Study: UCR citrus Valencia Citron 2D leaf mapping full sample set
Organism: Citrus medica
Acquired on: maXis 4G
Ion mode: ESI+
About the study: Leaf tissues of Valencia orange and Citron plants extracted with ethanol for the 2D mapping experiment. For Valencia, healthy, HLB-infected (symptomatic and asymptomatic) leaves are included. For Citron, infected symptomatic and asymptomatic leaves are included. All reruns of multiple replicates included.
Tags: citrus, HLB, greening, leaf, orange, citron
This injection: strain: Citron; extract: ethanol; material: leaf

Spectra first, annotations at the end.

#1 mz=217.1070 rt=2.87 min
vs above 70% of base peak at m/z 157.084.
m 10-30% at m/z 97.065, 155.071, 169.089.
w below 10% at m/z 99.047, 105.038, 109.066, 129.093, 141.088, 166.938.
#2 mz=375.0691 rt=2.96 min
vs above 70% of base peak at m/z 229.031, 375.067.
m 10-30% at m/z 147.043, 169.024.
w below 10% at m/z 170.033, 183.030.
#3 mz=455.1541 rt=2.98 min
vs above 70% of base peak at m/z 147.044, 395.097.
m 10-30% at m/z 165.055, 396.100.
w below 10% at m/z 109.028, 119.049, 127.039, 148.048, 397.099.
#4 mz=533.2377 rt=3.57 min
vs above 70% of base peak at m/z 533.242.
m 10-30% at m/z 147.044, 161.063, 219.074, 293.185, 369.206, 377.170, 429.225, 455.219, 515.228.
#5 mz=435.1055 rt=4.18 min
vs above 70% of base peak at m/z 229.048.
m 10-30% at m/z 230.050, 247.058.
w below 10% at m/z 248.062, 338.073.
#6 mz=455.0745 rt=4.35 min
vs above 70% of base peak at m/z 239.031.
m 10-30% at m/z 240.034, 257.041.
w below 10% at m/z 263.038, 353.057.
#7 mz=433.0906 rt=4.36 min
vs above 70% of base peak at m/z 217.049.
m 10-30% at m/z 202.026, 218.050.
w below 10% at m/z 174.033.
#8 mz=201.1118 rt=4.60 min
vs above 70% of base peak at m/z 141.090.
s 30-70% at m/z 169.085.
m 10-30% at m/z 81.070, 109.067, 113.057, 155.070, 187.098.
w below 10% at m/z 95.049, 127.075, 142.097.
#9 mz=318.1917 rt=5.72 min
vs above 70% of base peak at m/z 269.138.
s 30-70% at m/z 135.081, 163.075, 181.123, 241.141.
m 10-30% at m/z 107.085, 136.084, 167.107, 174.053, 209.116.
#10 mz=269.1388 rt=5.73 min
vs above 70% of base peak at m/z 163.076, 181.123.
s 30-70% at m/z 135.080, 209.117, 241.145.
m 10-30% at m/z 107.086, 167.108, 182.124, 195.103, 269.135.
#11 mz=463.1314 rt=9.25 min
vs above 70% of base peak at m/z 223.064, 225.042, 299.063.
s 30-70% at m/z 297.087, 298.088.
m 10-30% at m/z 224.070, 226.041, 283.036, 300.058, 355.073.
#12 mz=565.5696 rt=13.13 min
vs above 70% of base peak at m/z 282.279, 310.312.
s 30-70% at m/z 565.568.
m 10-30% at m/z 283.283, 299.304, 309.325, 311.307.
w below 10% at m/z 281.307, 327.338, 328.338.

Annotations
1 (217.1070): The ion is C10H17O5+. Another ion of the same compound would help confirm this.
Fragment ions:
  97.065 = C6H9O+
  157.084 = C8H13O3+
2 (375.0691): Ion C16H16NaO9+, likely [M+Na]+ of C16H16O9; structure open.
Chance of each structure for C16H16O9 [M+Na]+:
  0.14 COC(=O)CC(C(=O)O)C(OC(=O)C=Cc1ccc(O)cc1)C(=O)O
  0.06 COC(=O)C(CC(=O)O)C(OC(=O)C=Cc1ccc(O)cc1)C(=O)O (in silico)
  0.80 none of these
Fragment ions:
  147.043 = C9H7O2+
  169.024 = C9H6NaO2+
  229.031 = C7H10NaO7+
  375.067 = precursor
3 (455.1541): Ion C21H27O11+, likely [M+H]+ of C21H26O11; structure open. Class: Cinnamic acids and derivatives. Estimated probability 0.98.
Fragment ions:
  109.028 = C6H5O2+
  119.049 = C8H7O+
  127.039 = C6H7O3+
  147.044 = C9H7O2+
  165.055 = C9H9O3+
  395.097 = C18H19O10+
4 (533.2377): Formula C32H31F3N2O2 ([M+H]+), rings plus double bonds: 17. No structure assigned.
Fragment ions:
  147.044 = C9H7O2+
  219.074 = C9H10F3N2O+
  515.228 = C32H30F3N2O+
  533.242 = precursor
5 (435.1055): The ion is C22H20NaO8+. Estimated probability 0.99.
6 (455.0745): The ion is C24H16NaO8+. Estimated probability 0.99.
Fragment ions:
  257.041 = C12H10NaO5+
7 (433.0906): The ion is C24H17O8+.
Fragment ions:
  217.049 = C12H9O4+
8 (201.1118): Ion C10H17O4+, likely [M+H]+ of C10H16O4; structure open. Estimated probability 0.94.
Chance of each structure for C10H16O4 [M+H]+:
  0.21 dimethyl cyclohexanedicarboxylate, COC(=O)C1CCC(C(=O)OC)CC1
  0.08 dimethyl cyclohexane-1,1-dicarboxylate, COC(=O)C1(C(=O)OC)CCCCC1
  0.04 dimethyl (1R,2R)-cyclohexane-1,2-dicarboxylate, COC(=O)C1CCCCC1C(=O)OC
  0.04 dimethyl 3-methylcyclopentane-1,1-dicarboxylate, COC(=O)C1(C(=O)OC)CCC(C)C1
  0.63 none of these
Fragment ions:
  81.070 = C6H9+
  95.049 = C6H7O+
  127.075 = C7H11O2+
  141.090 = C8H13O2+
  155.070 = C8H11O3+
  169.085 = C9H13O3+
9 (318.1917): Ion C15H28NO6+, likely [M+NH4]+ of C15H24O6; structure open. Estimated probability 0.95.
Fragment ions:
  107.085 = C8H11+
  135.081 = C9H11O+
  163.075 = C10H11O2+
  167.107 = C10H15O2+
  181.123 = C11H17O2+
  209.116 = C12H17O3+
  241.141 = C13H21O4+
  269.138 = C14H21O5+
10 (269.1388): The ion is C14H21O5+. Estimated probability 1.00.
Fragment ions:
  107.086 = C8H11+
  135.080 = C9H11O+
  163.076 = C10H11O2+
  181.123 = C11H17O2+
  195.103 = C11H15O3+
  209.117 = C12H17O3+
  269.135 = precursor
11 (463.1314): The ion is C23H22F3N2O3S+. Estimated probability 0.92.
12 (565.5696): Ion C36H73N2O2+, likely [M+H]+ of C36H72N2O2; structure open. Estimated probability 0.94.
Chance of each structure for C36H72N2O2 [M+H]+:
  0.30 N-[2-(hexadecanoylamino)ethyl]octadecanamide, CCCCCCCCCCCCCCCCCC(=O)NCCNC(=O)CCCCCCCCCCCCCCC
  0.05 CCCCCCCCCCCCCCCC(=O)NCCN(CC)C(=O)CCCCCCCCCCCCCCC (in silico)
  0.65 none of these
Fragment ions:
  282.279 = C18H36NO+
  299.304 = C18H39N2O+
  309.325 = C20H41N2+
  310.312 = C20H40NO+
  311.307 = C19H39N2O+
  327.338 = C20H43N2O+
  565.568 = precursor
